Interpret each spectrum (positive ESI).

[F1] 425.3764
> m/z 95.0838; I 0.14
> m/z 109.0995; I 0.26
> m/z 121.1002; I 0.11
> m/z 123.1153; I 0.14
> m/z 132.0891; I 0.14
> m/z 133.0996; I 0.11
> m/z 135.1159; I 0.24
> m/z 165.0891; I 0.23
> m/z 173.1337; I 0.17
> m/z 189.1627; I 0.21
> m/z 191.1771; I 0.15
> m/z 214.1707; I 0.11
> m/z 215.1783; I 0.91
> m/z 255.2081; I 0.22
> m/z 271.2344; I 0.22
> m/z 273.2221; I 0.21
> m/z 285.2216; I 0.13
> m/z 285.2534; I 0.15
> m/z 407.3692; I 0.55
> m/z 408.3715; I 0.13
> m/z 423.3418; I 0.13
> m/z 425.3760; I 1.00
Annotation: The ion is C30H49O+. RT = 8.2 min.
Ranked candidates for C30H50O2 [M+H-H2O]+: Betulin, C=C(C)C1CCC2(CO)CCC3(C)C(CCC4C5(C)CCC(O)C(C)(C)C5CCC43C)C12, p=0.15; not listed, p=0.85
Assigned peaks: 95.0838 = C7H11+; 109.0995 = C8H13+; 121.1002 = C9H13+; 123.1153 = C9H15+; 133.0996 = C10H13+; 135.1159 = C10H15+; 189.1627 = C14H21+; 191.1771 = C14H23+; 215.1783 = C16H23+; 255.2081 = C19H27+; 273.2221 = C19H29O+; 285.2216 = C20H29O+; 425.3760 = C30H49O+ (precursor)

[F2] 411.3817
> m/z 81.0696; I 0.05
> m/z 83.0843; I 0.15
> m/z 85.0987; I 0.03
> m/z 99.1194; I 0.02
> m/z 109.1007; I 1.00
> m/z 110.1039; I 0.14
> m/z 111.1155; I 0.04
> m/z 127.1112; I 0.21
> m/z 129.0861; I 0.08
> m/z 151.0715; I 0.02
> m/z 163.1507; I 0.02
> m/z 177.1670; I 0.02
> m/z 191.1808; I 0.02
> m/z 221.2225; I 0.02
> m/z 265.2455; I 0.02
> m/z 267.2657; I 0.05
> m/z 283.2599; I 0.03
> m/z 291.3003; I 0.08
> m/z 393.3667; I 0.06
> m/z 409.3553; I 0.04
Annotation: The ion is C26H51O3+. Likely class: Fatty Acyls. RT = 8.4 min.
Assigned peaks: 81.0696 = C6H9+; 83.0843 = C6H11+; 109.1007 = C8H13+; 127.1112 = C8H15O+; 267.2657 = C18H35O+

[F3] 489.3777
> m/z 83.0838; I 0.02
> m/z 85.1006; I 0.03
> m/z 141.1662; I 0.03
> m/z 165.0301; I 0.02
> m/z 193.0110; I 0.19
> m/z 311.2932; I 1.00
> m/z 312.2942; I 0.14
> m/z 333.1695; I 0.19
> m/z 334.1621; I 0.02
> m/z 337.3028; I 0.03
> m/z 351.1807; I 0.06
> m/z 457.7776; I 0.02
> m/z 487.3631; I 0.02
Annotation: The ion is C27H53O7+. RT = 8.4 min.
Assigned peaks: 311.2932 = C20H39O2+

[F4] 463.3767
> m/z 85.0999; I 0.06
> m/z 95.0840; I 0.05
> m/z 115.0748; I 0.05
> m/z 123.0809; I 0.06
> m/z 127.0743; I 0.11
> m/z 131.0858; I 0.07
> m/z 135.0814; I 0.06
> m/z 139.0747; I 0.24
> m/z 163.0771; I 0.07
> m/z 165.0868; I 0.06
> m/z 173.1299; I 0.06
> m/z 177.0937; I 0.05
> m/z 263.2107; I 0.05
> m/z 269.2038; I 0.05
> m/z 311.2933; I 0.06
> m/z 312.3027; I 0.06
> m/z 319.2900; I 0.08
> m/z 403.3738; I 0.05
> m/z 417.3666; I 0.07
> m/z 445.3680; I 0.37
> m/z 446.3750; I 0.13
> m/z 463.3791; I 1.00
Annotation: Best ion formula, uncertain: C29H51O4+. RT = 8.4 min.
Assigned peaks: 85.0999 = C6H13+; 95.0840 = C7H11+; 115.0748 = C6H11O2+; 123.0809 = C8H11O+; 127.0743 = C7H11O2+; 131.0858 = C10H11+; 139.0747 = C8H11O2+; 311.2933 = C20H39O2+; 445.3680 = C29H49O3+ loss of H2O; 463.3791 = C29H51O4+ (precursor)

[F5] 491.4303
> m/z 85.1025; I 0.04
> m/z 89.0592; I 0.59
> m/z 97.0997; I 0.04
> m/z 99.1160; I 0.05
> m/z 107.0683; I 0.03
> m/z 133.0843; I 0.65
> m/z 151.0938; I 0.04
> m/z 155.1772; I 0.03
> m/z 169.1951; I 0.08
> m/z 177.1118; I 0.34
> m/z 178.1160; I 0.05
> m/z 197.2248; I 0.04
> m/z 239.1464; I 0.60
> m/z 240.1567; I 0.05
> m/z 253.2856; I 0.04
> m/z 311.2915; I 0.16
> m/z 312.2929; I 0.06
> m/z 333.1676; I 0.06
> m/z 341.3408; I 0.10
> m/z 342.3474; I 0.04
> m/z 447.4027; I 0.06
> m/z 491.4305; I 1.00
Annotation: Level 3: related to the [M+H]+ ion of Laureth-5, CCCCCCCCCCCCOCCOCCOCCOCCOCCO, with +C6H12 (+84.0939 Da). So [M+H]+ of C28H58O6. Most simply C6H12 more (longer chain), position undetermined. The scaffold is a hypothesis. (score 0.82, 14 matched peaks). RT = 8.5 min.
Assigned peaks: 97.0997 = C7H13+; 99.1160 = C7H15+; 155.1772 = C11H23+; 169.1951 = C12H25+; 197.2248 = C14H29+; 239.1464 = C10H23O6+; 253.2856 = C18H37+; 491.4305 = C28H59O6+ (precursor)

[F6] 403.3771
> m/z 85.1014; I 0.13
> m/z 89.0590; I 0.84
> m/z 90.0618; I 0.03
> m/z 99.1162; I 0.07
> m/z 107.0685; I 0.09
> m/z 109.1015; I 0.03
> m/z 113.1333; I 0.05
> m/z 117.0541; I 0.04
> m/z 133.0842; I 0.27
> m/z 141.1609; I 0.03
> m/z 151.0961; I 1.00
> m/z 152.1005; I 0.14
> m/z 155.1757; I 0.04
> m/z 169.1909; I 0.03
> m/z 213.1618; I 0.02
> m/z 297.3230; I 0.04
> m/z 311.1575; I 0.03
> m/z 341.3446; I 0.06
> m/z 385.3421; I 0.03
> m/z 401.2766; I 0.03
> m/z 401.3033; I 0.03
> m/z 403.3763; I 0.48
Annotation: The ion is C24H51O4+. Likely class: Organooxygen compounds. RT = 8.5 min.
Assigned peaks: 85.1014 = C6H13+; 99.1162 = C7H15+; 107.0685 = C4H11O3+; 113.1333 = C8H17+; 151.0961 = C6H15O4+; 403.3763 = C24H51O4+ (precursor)

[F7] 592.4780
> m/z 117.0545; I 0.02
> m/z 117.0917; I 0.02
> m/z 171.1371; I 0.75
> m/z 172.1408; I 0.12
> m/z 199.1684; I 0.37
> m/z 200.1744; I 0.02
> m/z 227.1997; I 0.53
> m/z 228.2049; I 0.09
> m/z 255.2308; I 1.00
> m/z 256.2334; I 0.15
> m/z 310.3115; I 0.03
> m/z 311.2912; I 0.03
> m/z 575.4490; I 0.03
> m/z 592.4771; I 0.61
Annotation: C32H66NO8+; most likely C32H62O8 as [M+NH4]+. No structure assigned. Likely class: Glycerolipids. RT = 8.7 min.
Ranked candidates for C32H62O8 [M+NH4]+: CCCCCCCCCCCCCC(=O)OCCOCCOCCOCCOCCOC(=O)CCCCCCC (in silico), p=0.20; CCCCCCCCCCCC(=O)OCCOCCOCCOCCOCCOC(=O)CCCCCCCCC, p=0.04; not listed, p=0.76
Assigned peaks: 171.1371 = C10H19O2+; 199.1684 = C12H23O2+; 227.1997 = C14H27O2+; 255.2308 = C16H31O2+; 592.4771 = C32H66NO8+ (precursor)

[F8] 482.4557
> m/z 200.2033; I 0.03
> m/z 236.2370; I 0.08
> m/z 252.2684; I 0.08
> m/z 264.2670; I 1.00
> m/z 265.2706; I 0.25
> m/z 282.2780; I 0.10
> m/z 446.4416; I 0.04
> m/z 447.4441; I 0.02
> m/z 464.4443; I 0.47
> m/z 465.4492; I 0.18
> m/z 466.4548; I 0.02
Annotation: Head-group and chain ions give ceramide: Cer 18:1;O2/12:0, C30H59NO3, [M+H]+. RT = 8.8 min.
Assigned peaks: 236.2370 = C16H30N+; 252.2684 = C17H34N+; 264.2670 = C18H34N+; 282.2780 = C18H36NO+; 464.4443 = C30H58NO2+ loss of H2O

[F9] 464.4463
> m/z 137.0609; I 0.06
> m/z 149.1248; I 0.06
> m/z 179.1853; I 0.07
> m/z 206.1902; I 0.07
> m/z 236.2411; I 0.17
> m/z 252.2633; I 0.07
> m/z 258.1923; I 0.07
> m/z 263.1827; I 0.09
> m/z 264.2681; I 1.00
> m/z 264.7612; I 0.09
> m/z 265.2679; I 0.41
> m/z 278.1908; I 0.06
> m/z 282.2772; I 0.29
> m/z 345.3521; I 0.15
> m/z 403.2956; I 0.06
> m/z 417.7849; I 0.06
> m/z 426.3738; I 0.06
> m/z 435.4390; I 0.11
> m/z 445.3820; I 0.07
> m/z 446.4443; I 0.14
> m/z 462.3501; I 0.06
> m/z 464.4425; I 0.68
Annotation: The ion is C30H58NO2+. Likely class: Sphingolipids. RT = 8.8 min.
Assigned peaks: 206.1902 = C14H24N+; 264.2681 = C18H34N+; 282.2772 = C18H36NO+; 345.3521 = C25H45+; 464.4425 = C30H58NO2+ (precursor)

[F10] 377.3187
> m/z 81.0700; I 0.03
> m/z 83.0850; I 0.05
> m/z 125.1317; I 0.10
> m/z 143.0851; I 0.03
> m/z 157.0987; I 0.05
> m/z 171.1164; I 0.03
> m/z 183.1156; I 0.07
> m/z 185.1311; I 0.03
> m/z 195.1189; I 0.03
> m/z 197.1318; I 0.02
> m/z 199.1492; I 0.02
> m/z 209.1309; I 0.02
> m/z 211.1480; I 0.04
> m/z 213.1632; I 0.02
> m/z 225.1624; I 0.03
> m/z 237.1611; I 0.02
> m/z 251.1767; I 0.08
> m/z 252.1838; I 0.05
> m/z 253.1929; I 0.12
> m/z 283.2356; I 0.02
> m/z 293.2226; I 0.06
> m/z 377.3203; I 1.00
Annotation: The ion is C28H41+. Likely class: Steroids and steroid derivatives. RT = 8.9 min.
Assigned peaks: 81.0700 = C6H9+; 83.0850 = C6H11+; 125.1317 = C9H17+; 143.0851 = C11H11+; 171.1164 = C13H15+; 183.1156 = C14H15+; 185.1311 = C14H17+; 197.1318 = C15H17+; 209.1309 = C16H17+; 211.1480 = C16H19+; 213.1632 = C16H21+; 225.1624 = C17H21+; 237.1611 = C18H21+; 251.1767 = C19H23+; 253.1929 = C19H25+; 293.2226 = C22H29+ loss of C6H12; 377.3203 = C28H41+ (precursor)

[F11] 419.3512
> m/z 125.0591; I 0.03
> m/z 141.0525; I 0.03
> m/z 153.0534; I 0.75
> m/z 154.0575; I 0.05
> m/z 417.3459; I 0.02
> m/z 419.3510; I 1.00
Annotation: C27H47O3+; most likely C27H46O3 as [M+H]+. No structure assigned. RT = 9.0 min.
Ranked candidates for C27H46O3 [M+H]+: CCCCCCCCCCCCCCCCCCCCC1=CC(=O)C=C(OC)C1=O (in silico), p=0.08; COc1c(O)cc(O)cc1CCC(C)CCCC(C)CCCC(C)CCC=C(C)C, p=0.04; not listed, p=0.88
Assigned peaks: 125.0591 = C7H9O2+; 153.0534 = C8H9O3+; 419.3510 = C27H47O3+ (precursor)

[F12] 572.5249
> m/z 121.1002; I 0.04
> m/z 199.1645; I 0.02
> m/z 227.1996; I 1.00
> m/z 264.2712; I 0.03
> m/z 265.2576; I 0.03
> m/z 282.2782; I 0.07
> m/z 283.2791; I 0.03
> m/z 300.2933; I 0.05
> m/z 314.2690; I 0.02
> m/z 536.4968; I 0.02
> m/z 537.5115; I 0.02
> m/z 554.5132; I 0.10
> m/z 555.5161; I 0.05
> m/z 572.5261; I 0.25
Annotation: The ion is C34H70NO5+. RT = 9.2 min.
Assigned peaks: 227.1996 = C14H27O2+; 282.2782 = C18H36NO+; 554.5132 = C34H68NO4+ loss of H2O; 572.5261 = C34H70NO5+ (precursor)

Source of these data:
Organism: Homo sapiens
Acquired on: maXis
Study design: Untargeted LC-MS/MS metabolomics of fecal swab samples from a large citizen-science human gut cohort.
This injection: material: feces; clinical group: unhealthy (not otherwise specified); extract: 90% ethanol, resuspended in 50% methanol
Data set: AmericanGut3K dataset
Accession: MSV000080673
